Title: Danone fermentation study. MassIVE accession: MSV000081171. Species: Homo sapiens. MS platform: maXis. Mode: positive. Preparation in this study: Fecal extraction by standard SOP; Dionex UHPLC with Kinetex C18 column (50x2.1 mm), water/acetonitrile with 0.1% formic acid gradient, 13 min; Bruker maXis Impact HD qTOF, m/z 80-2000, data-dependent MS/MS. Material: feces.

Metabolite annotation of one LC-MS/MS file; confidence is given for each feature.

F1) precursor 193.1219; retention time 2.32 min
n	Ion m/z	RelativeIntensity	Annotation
1	96.0565	6
2	99.0985	6
3	105.0741	6
4	109.0726	9
5	125.0590	6	C7H9O2+
6	133.1014	100	C10H13+
7	135.0432	8	C8H7O2+
8	138.0267	6
9	144.0571	11
10	147.0475	6
11	147.1156	8	C11H15+
12	150.0641	10
13	150.9873	5
14	165.0540	7
15	193.1190	24
Interpretation: Composition C12H17O2+; not identified further. This ion alone may not settle the call. (p = 0.95)

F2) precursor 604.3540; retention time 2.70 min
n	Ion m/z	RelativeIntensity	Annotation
1	87.0419	14
2	89.0590	23	C4H9O2+
3	90.0622	4
4	99.0428	13
5	131.0721	5
6	133.0834	28
7	155.0683	11
8	156.0744	4
9	173.0826	4
10	175.0931	3
11	177.1110	15	C8H17O4+
12	195.1231	4	C8H19O5+
13	199.0946	3
14	243.1253	4
15	287.1506	4
16	291.1170	3	C23H15+
17	365.1394	7
18	587.3269	78	C26H51O14+
19	588.3294	23
20	589.3437	8
21	604.3539	100	C26H54NO14+ (precursor)
Interpretation: Likely formula C26H50O14 ([M+NH4]+, ion C26H54NO14+). (p = 0.92)

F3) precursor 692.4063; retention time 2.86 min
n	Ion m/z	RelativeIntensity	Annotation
1	81.0323	3
2	83.0498	3	C5H7O+
3	87.0431	10	C4H7O2+
4	89.0587	25	C4H9O2+
5	90.0599	3
6	99.0427	4
7	111.0437	6	C6H7O2+
8	133.0842	32
9	134.0882	4
10	151.0978	3
11	155.0700	8	C8H11O3+
12	173.0825	3
13	177.1112	12	C8H17O4+
14	219.1220	3	C10H19O5+
15	283.1747	3	C12H27O7+
16	287.1511	7	C17H21NO3+•
17	305.1534	2	C21H21O2+
18	675.3201	3
19	675.3771	36	C30H59O16+
20	676.3831	18
21	677.3817	3
22	692.4070	100	C30H62NO16+ (precursor)
Interpretation: Composition C30H62NO16+; not identified further. (p = 0.95)

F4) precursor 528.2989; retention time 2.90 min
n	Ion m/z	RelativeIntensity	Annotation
1	128.0700	9	C6H10NO2+
2	161.1328	5	C12H17+
3	255.2115	5	C19H27+
4	412.3216	34	C24H46NO2S+
5	413.3229	9
6	430.3344	16
7	510.2092	4
8	510.2854	100	C27H44NO6S+
9	511.2941	29	C27H45NO6S+•
10	512.2933	16
11	528.2949	4	C27H46NO7S+ (precursor)
Interpretation: Likely formula C27H45NO7S ([M+H]+, ion C27H46NO7S+). (p = 0.92)

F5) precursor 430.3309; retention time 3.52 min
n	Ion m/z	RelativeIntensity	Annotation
1	87.0432	2	C4H7O2+
2	105.0308	1
3	109.0576	1
4	116.0686	2
5	124.0823	1
6	128.0706	18	C6H10NO2+
7	133.0856	2
8	146.0930	2
9	161.1314	5	C12H17+
10	175.1504	2
11	177.1236	2
12	180.1035	2
13	226.0952	2
14	255.2076	2
15	256.2132	4
16	273.2326	2
17	412.3236	2
18	427.7087	2
19	428.2228	2
20	428.2715	2
21	428.4639	1
22	430.3314	100	C27H44NO3+ (precursor)
Interpretation: Composition C27H44NO3+; not identified further. (p = 0.98)

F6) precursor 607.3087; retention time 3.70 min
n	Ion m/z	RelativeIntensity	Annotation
1	124.0729	5
2	180.1019	36	C10H14NO2+
3	181.1066	7
4	283.1384	5	C12H19N4O4+
5	287.1360	11
6	289.1565	5
7	301.1552	12	C17H21N2O3+
8	303.1706	43	C17H23N2O3+
9	304.1723	11
10	315.1341	21	C17H19N2O4+
11	317.1490	100	C17H21N2O4+
12	318.1500	12
13	319.1590	8
14	337.1028	7	C15H17N2O7+
15	482.2301	7
16	483.2332	6
17	605.2948	6
18	607.3090	17	C33H43N4O7+ (precursor)
Interpretation: Likely formula C33H42N4O7 ([M+H]+, ion C33H43N4O7+). (p = 0.94).
Chance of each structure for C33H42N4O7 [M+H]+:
  0.08 C=CC1=C(C)C(Cc2[nH]c(Cc3[nH]c(C=C4NC(=O)C(C)C4CC)c(C)c3CCC(=O)O)c(CC(O)C(=O)O)c2C)NC1=O
  0.04 C=CC1=C(C)C(Cc2[nH]c(Cc3[nH]c(C=C4NC(=O)C(C)C4CCO)c(C)c3CCC(=O)O)c(CCC(=O)O)c2C)NC1=O
  0.04 C=CC1=C(C)C(Cc2[nH]c(Cc3[nH]c(C=C4NC(=O)C(C)C4C(C)O)c(C)c3CCC(=O)O)c(CCC(=O)O)c2C)NC1=O
  0.03 CC=C1C(=O)NC(Cc2[nH]c(Cc3[nH]c(C=C4NC(=O)C(C)C4CC)c(C)c3CCC(=O)O)c(CCC(=O)O)c2C)C1=CO
  0.81 not listed

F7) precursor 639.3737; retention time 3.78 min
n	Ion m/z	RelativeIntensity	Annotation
1	180.1002	5
2	211.1217	5	C14H15N2+
3	271.1409	5
4	285.1576	19	C14H23NO5+•
5	301.1524	23	C14H23NO6+•
6	302.1560	9
7	343.1642	17	C19H23N2O4+
8	344.1709	37	C16H26NO7+
9	345.1754	16
10	408.2243	8
11	466.2292	13
12	467.2359	9
13	468.2477	84	C26H34N3O5+
14	469.2500	34
15	470.2556	5
16	591.3170	14	C33H43N4O6+
17	592.3178	11
18	593.3358	100	C33H45N4O6+
19	594.3370	33
20	595.3339	5	C34H47N2O7+
21	637.3600	8
22	639.3746	60	C35H51N4O7+ (precursor)
Interpretation: Likely formula C35H50N4O7 ([M+H]+, ion C35H51N4O7+). (p = 0.90)

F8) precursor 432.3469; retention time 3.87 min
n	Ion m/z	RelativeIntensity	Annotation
1	111.9876	3
2	112.0748	5	C6H10NO+
3	121.1025	4
4	140.1058	5	C8H14NO+
5	143.0866	3
6	144.0437	3	C9H6NO+
7	147.1160	4	C11H15+
8	161.1300	4
9	162.1301	11
10	163.0741	5
11	176.1405	3
12	187.0817	3
13	201.0945	3
14	273.2252	3
15	326.1794	3
16	396.3223	3
17	414.3351	42	C27H44NO2+
18	415.2154	3
19	415.3351	10
20	429.7412	3
21	430.2278	4
22	432.3456	100	C27H46NO3+ (precursor)
Interpretation: Composition C27H46NO3+; not identified further. (p = 0.92)

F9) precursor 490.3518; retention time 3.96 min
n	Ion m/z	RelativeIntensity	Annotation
1	121.0639	8	C8H9O+
2	149.1354	3
3	161.1319	18	C12H17+
4	162.1320	3
5	163.0742	5	C10H11O2+
6	165.0863	3
7	173.1323	3	C13H17+
8	239.1271	11	C13H19O4+
9	251.1220	4
10	255.2112	9	C19H27+
11	256.2201	3
12	261.1072	4
13	273.2210	17	C19H29O+
14	274.2309	4
15	383.2947	13	C26H39O2+
16	384.3078	3
17	412.3211	14	C27H42NO2+
18	413.3240	4
19	430.3316	54	C27H44NO3+
20	431.3366	17
21	472.3450	9
22	490.3521	100	C29H48NO5+ (precursor)
Interpretation: Likely formula C29H47NO5 ([M+H]+, ion C29H48NO5+). (p = 0.90).
Chance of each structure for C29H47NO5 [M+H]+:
  0.15 CC(=O)OC1CC(CO)CNC12OC1CC3C4CCC5CC(O)CCC5(C)C4CCC3(C)C1C2C (in silico)
  0.03 CC(=O)OC1CCC2(C)C(CCC3C2CCC2(C)C3CC3OC4(NCC(CO)CC4O)C(C)C32)C1 (in silico)
  0.82 not listed

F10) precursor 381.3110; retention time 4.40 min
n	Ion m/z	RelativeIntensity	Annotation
1	135.0799	6	C9H11O+
2	143.0949	4
3	163.0747	7	C10H11O2+
4	257.1898	11
5	292.2264	8	C18H30NO2+
6	346.2740	24	C22H36NO2+
7	363.2998	94	C22H39N2O2+
8	364.3040	17
9	381.3101	100	C22H41N2O3+ (precursor)
Interpretation: Composition C22H41N2O3+; not identified further. (p = 0.91)

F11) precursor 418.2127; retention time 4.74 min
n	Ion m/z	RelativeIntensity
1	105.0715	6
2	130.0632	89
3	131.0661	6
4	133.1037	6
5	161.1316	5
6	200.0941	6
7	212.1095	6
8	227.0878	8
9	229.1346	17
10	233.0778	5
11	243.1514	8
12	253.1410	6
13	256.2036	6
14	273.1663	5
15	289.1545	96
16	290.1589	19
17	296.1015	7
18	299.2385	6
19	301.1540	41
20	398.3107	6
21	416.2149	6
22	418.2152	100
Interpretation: No confident match or formula.

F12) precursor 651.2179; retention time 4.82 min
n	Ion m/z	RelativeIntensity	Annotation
1	335.2184	5
2	337.1030	100	C18H18NaO5+
3	338.1097	16	C27H14+•
4	339.1066	4	C16H19O8+
5	365.1367	10
Interpretation: Composition C36H36NaO10+; not identified further. (p = 0.98)
